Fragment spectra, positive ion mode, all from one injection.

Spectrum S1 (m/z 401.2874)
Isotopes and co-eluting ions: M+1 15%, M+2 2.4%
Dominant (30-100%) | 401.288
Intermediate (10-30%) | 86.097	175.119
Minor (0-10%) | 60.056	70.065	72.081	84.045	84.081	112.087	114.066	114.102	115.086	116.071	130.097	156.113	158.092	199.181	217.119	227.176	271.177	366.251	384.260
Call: isoleucylleucylarginine, CCC(C)C(N)C(=O)NC(CC(C)C)C(=O)NC(CCCN=C(N)N)C(=O)O or a close isomer (C18H36N6O4, [M+H]+). Likely class: Polypeptides. Estimated probability 0.97. RT 242 s. CE 30.
Structure candidates for C18H36N6O4 [M+H]+, most likely first: leucylleucylarginine, CC(C)CC(N)C(=O)NC(CC(C)C)C(=O)NC(CCCN=C(N)N)C(=O)O, p=0.30 | isoleucylleucylarginine, CCC(C)C(N)C(=O)NC(CC(C)C)C(=O)NC(CCCN=C(N)N)C(=O)O, p=0.04 | leucylisoleucylarginine, CCC(C)C(NC(=O)C(N)CC(C)C)C(=O)NC(CCCN=C(N)N)C(=O)O, p=0.03 | something else, p=0.63

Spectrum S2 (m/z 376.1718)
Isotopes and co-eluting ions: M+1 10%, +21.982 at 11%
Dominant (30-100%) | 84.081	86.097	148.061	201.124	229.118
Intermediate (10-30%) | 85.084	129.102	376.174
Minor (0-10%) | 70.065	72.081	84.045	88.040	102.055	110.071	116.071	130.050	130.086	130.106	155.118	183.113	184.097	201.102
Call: Ion C15H26N3O8+, likely [M+H]+ of C15H25N3O8; structure open. Estimated probability 0.95. RT 243 s. CE 30.
Structure candidates for C15H25N3O8 [M+H]+, most likely first: Asp-Ile-Glu, CCC(C)C(NC(=O)C(N)CC(=O)O)C(=O)NC(CCC(=O)O)C(=O)O, p=0.07 | Asp-Leu-Glu, CC(C)CC(NC(=O)C(N)CC(=O)O)C(=O)NC(CCC(=O)O)C(=O)O, p=0.05 | something else, p=0.88

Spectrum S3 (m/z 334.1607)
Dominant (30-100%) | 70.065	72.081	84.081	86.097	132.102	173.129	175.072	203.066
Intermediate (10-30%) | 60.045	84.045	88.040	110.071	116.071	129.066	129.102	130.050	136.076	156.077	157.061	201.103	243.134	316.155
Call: Ion C13H24N3O7+, likely [M+H]+ of C13H23N3O7; structure open. Likely class: Polypeptides. Estimated probability 0.98. RT 243 s. CE 30.

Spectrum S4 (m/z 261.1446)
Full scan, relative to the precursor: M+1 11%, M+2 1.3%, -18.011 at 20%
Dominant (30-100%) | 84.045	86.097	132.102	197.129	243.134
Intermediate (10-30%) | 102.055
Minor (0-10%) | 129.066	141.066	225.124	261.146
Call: Ion C11H21N2O5+, likely [M+H]+ of C11H20N2O5; structure open. Likely class: Carboxylic acids and derivatives. Estimated probability 0.97. RT 243 s. CE 30.
Structure candidates for C11H20N2O5 [M+H]+, most likely first: glutamylisoleucine, CCC(C)C(NC(=O)C(N)CCC(=O)O)C(=O)O, p=0.43 | Glu-Leu, CC(C)CC(NC(=O)C(N)CCC(=O)O)C(=O)O, p=0.03 | gamma-Glu-Ile, CCC(C)C(NC(=O)CCC(N)C(=O)O)C(=O)O, p=0.03 | something else, p=0.51

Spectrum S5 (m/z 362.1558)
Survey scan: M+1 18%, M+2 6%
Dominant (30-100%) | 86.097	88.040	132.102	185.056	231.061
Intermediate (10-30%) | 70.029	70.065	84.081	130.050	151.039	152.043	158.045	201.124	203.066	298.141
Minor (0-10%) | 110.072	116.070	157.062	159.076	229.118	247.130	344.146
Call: Ion C14H24N3O8+, likely [M+H]+ of C14H23N3O8; structure open. Likely class: Polypeptides. Estimated probability 0.97. RT 244 s. CE 30.
Structure candidates for C14H23N3O8 [M+H]+, most likely first: Asp-Asp-Leu, CC(C)CC(NC(=O)C(CC(=O)O)NC(=O)C(N)CC(=O)O)C(=O)O, p=0.07 | Asp-Asp-Ile, CCC(C)C(NC(=O)C(CC(=O)O)NC(=O)C(N)CC(=O)O)C(=O)O, p=0.07 | something else, p=0.86

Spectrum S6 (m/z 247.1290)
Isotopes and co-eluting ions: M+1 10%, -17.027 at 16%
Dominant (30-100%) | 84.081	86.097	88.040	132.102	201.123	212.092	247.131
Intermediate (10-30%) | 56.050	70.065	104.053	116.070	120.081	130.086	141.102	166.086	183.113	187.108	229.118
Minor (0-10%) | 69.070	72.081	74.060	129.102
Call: C10H18N2O5, [M+H]+: aspartylleucine or an isomer (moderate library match). CC(C)CC(NC(=O)C(N)CC(=O)O)C(=O)O. (Organic acids and derivatives > Carboxylic acids and derivatives). RT 245 s. CE 30.

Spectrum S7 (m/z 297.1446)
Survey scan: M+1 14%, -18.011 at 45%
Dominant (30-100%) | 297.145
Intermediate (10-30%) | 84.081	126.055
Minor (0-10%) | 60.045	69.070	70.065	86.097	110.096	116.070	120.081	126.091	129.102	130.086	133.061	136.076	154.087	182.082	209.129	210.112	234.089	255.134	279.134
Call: Ion C14H21N2O5+, likely [M+H]+ of C14H20N2O5; structure open. Likely class: Carboxylic acids and derivatives. Estimated probability 0.95. RT 245 s. CE 30.
Structure candidates, most likely first: CC(=O)NC(CCCCn1cc(O)c(=O)cc1C)C(=O)O as [M+H]+ (in silico), p=0.06 | CC(=O)NC(CCCCn1ccc(=O)c(O)c1C)C(=O)O as [M+H]+ (in silico), p=0.04 | CC(=O)NC(CCCC[n+]1cc(O)cc(CO)c1)C(=O)O as [M]+, p=0.04 | something else, p=0.86

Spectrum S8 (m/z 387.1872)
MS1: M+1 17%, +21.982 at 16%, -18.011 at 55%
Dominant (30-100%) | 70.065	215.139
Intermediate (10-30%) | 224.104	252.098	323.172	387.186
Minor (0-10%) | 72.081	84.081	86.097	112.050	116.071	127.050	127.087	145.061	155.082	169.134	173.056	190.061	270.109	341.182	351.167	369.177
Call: Ion C16H27N4O7+, likely [M+H]+ of C16H26N4O7; structure open. Likely class: Polypeptides. Estimated probability 0.98. RT 245 s. CE 30.
Structure candidates for C16H26N4O7 [M+H]+, most likely first: CC(C)C(NC(=O)C1CCCN1C(=O)CNC(=O)C(N)CC(=O)O)C(=O)O (in silico), p=0.19 | something else, p=0.81

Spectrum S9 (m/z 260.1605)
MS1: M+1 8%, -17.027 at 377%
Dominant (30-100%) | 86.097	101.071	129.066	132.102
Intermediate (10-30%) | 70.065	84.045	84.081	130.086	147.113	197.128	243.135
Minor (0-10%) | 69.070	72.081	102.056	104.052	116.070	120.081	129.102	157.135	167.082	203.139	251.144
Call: Ion C11H22N3O4+, likely [M+H]+ of C11H21N3O4; structure open. Likely class: Carboxylic acids and derivatives. Estimated probability 0.99. RT 246 s. CE 30.

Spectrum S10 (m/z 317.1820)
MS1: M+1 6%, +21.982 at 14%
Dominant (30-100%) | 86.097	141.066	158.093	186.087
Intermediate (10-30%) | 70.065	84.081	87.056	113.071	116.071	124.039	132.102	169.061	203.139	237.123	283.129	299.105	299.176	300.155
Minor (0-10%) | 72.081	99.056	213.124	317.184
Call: Ion C13H25N4O5+, likely [M+H]+ of C13H24N4O5; structure open. Likely class: Polypeptides. Estimated probability 0.97. RT 247 s. CE 30.
Structure candidates for C13H24N4O5 [M+H]+, most likely first: Asn-Ala-Ile, CCC(C)C(NC(=O)C(C)NC(=O)C(N)CC(N)=O)C(=O)O, p=0.11 | Asn-Ala-Leu, CC(C)CC(NC(=O)C(C)NC(=O)C(N)CC(N)=O)C(=O)O, p=0.11 | something else, p=0.78

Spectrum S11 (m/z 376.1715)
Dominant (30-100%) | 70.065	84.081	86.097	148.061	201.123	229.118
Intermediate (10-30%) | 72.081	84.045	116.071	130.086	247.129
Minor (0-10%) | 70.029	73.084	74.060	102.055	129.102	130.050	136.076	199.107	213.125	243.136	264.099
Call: Ion C15H26N3O8+, likely [M+H]+ of C15H25N3O8; structure open. Estimated probability 0.96. RT 248 s. CE 30.
Structure candidates for C15H25N3O8 [M+H]+, most likely first: Asp-Ile-Glu, CCC(C)C(NC(=O)C(N)CC(=O)O)C(=O)NC(CCC(=O)O)C(=O)O, p=0.07 | Asp-Leu-Glu, CC(C)CC(NC(=O)C(N)CC(=O)O)C(=O)NC(CCC(=O)O)C(=O)O, p=0.05 | something else, p=0.88

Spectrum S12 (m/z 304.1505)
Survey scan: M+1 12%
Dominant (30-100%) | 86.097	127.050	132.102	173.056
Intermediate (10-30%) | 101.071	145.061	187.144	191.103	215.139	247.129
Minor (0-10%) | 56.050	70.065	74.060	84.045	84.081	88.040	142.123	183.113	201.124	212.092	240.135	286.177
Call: Ion C12H22N3O6+, likely [M+H]+ of C12H21N3O6; structure open. Estimated probability 0.98. RT 248 s. CE 30.
Structure candidates for C12H21N3O6 [M+H]+, most likely first: Gly-Asp-Leu, CC(C)CC(NC(=O)C(CC(=O)O)NC(=O)CN)C(=O)O, p=0.11 | Gly-Asp-Ile, CCC(C)C(NC(=O)C(CC(=O)O)NC(=O)CN)C(=O)O, p=0.11 | something else, p=0.78

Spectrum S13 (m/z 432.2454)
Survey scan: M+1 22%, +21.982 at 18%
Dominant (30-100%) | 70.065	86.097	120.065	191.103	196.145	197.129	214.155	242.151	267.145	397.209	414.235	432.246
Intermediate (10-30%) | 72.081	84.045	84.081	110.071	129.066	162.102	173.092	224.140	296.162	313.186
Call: Ion C18H34N5O7+, likely [M+H]+ of C18H33N5O7; structure open. Estimated probability 0.97. RT 248 s. CE 30.
Structure candidates for C18H33N5O7 [M+H]+, most likely first: CC(C)CC(NC(=O)C(N)CCC(N)=O)C(=O)NC(C)C(=O)NC(C(=O)O)C(C)O (in silico), p=0.13 | CCC(C)C(NC(=O)C(N)CCC(N)=O)C(=O)NC(C)C(=O)NC(C(=O)O)C(C)O (in silico), p=0.04 | something else, p=0.83

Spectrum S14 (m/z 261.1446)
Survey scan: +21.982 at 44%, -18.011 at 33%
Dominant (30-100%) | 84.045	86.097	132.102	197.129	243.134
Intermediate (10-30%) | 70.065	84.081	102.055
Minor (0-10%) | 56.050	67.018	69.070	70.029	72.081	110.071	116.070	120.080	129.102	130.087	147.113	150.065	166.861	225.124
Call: Ion C11H21N2O5+, likely [M+H]+ of C11H20N2O5; structure open. Likely class: Carboxylic acids and derivatives. Estimated probability 0.98. RT 249 s. CE 30.
Structure candidates for C11H20N2O5 [M+H]+, most likely first: Glu-Leu, CC(C)CC(NC(=O)C(N)CCC(=O)O)C(=O)O, p=0.09 | glutamylisoleucine, CCC(C)C(NC(=O)C(N)CCC(=O)O)C(=O)O, p=0.09 | something else, p=0.82

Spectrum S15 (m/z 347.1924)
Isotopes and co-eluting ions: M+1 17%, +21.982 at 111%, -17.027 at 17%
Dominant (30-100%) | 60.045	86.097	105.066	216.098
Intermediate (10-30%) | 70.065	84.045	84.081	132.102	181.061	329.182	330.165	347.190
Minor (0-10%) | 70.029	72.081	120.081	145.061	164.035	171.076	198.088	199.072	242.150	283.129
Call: Ion C14H27N4O6+, likely [M+H]+ of C14H26N4O6; structure open. Likely class: Carboxylic acids and derivatives. Estimated probability 0.95. RT 250 s. CE 30.

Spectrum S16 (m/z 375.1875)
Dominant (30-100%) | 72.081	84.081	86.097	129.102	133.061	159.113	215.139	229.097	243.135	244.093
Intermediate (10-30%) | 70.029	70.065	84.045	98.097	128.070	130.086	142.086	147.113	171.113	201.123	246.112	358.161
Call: Ion C15H27N4O7+, likely [M+H]+ of C15H26N4O7; structure open. Estimated probability 0.99. RT 250 s. CE 30.

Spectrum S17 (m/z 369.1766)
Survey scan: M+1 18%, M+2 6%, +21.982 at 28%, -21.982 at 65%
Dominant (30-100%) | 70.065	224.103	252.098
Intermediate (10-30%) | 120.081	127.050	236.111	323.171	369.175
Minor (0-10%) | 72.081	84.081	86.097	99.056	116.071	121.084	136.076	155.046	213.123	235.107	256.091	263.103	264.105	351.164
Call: Ion C16H25N4O6+, likely [M+H]+ of C16H24N4O6; structure open. Likely class: Carboxylic acids and derivatives. Estimated probability 0.86. RT 251 s. CE 30.

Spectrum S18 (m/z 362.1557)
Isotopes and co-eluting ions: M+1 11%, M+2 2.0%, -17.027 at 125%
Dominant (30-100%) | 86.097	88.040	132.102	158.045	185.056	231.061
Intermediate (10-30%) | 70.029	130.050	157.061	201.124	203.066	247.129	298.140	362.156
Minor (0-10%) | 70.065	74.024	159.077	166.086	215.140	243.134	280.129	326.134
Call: Ion C14H24N3O8+, likely [M+H]+ of C14H23N3O8; structure open. Estimated probability 0.98. RT 251 s. CE 30.
Structure candidates for C14H23N3O8 [M+H]+, most likely first: Asp-Asp-Ile, CCC(C)C(NC(=O)C(CC(=O)O)NC(=O)C(N)CC(=O)O)C(=O)O, p=0.12 | Asp-Asp-Leu, CC(C)CC(NC(=O)C(CC(=O)O)NC(=O)C(N)CC(=O)O)C(=O)O, p=0.11 | something else, p=0.77

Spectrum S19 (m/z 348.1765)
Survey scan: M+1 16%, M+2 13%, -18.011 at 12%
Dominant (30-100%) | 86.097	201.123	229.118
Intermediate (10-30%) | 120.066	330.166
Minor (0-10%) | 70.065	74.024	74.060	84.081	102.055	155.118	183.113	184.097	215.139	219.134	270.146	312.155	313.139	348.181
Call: Ion C14H26N3O7+, likely [M+H]+ of C14H25N3O7; structure open. Estimated probability 0.99. RT 251 s. CE 30.
Structure candidates for C14H25N3O7 [M+H]+, most likely first: Asp-Leu-Thr, CC(C)CC(NC(=O)C(N)CC(=O)O)C(=O)NC(C(=O)O)C(C)O, p=0.20 | Asp-Ile-Thr, CCC(C)C(NC(=O)C(N)CC(=O)O)C(=O)NC(C(=O)O)C(C)O, p=0.13 | something else, p=0.67

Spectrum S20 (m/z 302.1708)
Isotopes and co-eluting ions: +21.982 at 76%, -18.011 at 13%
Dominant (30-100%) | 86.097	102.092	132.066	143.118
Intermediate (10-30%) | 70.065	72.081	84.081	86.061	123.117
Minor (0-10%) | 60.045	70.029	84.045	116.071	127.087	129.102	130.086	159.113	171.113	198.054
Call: Ion C13H24N3O5+, likely [M+H]+ of C13H23N3O5; structure open. Likely class: Carboxylic acids and derivatives. Estimated probability 0.95. RT 252 s. CE 30.
Structure candidates for C13H23N3O5 [M+H]+, most likely first: CC(C)CC(NC(=O)CN)C(=O)N1CC(O)CC1C(=O)O, p=0.27 | CCC(C)C(NC(=O)CN)C(=O)N1CC(O)CC1C(=O)O (in silico), p=0.06 | something else, p=0.67

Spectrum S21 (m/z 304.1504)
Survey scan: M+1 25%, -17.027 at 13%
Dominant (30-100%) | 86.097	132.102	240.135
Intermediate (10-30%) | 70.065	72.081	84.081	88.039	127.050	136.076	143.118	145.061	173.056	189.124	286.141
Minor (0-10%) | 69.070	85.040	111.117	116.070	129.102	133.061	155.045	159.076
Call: Ion C12H22N3O6+, likely [M+H]+ of C12H21N3O6; structure open. Estimated probability 0.96. RT 252 s. CE 30.

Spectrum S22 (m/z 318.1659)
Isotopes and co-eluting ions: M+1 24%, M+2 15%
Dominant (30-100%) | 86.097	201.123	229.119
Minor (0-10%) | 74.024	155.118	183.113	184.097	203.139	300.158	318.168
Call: Ion C13H24N3O6+, likely [M+H]+ of C13H23N3O6; structure open. Likely class: Polypeptides. Estimated probability 0.99. RT 253 s. CE 30.
Structure candidates for C13H23N3O6 [M+H]+, most likely first: Asp-Ile-Ala, CCC(C)C(NC(=O)C(N)CC(=O)O)C(=O)NC(C)C(=O)O, p=0.12 | Asp-Leu-Ala, CC(C)CC(NC(=O)C(N)CC(=O)O)C(=O)NC(C)C(=O)O, p=0.11 | something else, p=0.77

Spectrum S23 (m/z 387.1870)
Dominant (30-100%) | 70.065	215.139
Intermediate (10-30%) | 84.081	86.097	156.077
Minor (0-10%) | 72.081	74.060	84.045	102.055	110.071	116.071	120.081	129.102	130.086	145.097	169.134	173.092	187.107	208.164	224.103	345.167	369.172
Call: Ion C16H27N4O7+, likely [M+H]+ of C16H26N4O7; structure open. Likely class: Polypeptides. Estimated probability 0.95. RT 254 s. CE 30.
Structure candidates for C16H26N4O7 [M+H]+, most likely first: CC(C)C(NC(=O)C1CCCN1C(=O)CNC(=O)C(N)CC(=O)O)C(=O)O (in silico), p=0.19 | something else, p=0.81

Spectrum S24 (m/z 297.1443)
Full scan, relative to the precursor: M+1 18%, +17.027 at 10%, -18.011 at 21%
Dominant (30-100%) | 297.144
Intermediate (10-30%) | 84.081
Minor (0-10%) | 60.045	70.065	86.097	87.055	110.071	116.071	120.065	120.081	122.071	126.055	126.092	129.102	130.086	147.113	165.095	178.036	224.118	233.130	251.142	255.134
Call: Ion C14H21N2O5+, likely [M+H]+ of C14H20N2O5; structure open. Likely class: Carboxylic acids and derivatives. Estimated probability 0.93. RT 255 s. CE 30.
Structure candidates, most likely first: CC(=O)NC(CCCCn1cc(O)c(=O)cc1C)C(=O)O as [M+H]+ (in silico), p=0.06 | CC(=O)NC(CCCCn1ccc(=O)c(O)c1C)C(=O)O as [M+H]+ (in silico), p=0.04 | CC(=O)NC(CCCC[n+]1cc(O)cc(CO)c1)C(=O)O as [M]+, p=0.04 | something else, p=0.86

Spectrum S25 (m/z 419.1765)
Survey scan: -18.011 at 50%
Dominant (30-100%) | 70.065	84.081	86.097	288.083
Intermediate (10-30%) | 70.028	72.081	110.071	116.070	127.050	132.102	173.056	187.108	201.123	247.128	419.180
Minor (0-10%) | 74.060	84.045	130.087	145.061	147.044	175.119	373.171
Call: Ion C16H27N4O9+, likely [M+H]+ of C16H26N4O9; structure open. Likely class: Polypeptides. Estimated probability 0.96. RT 255 s. CE 30.

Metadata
MS platform: Thermo Q Exactive Orbitrap
Preparation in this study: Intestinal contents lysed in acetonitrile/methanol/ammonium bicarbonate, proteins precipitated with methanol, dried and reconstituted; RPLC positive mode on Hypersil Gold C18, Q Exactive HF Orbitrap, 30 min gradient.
Run type: pooled QC
Sample: chromatography: Reversed phase; Thermo Hypersil GOLD aQ (100 x 2.1mm,1.9um); material: Feces
Data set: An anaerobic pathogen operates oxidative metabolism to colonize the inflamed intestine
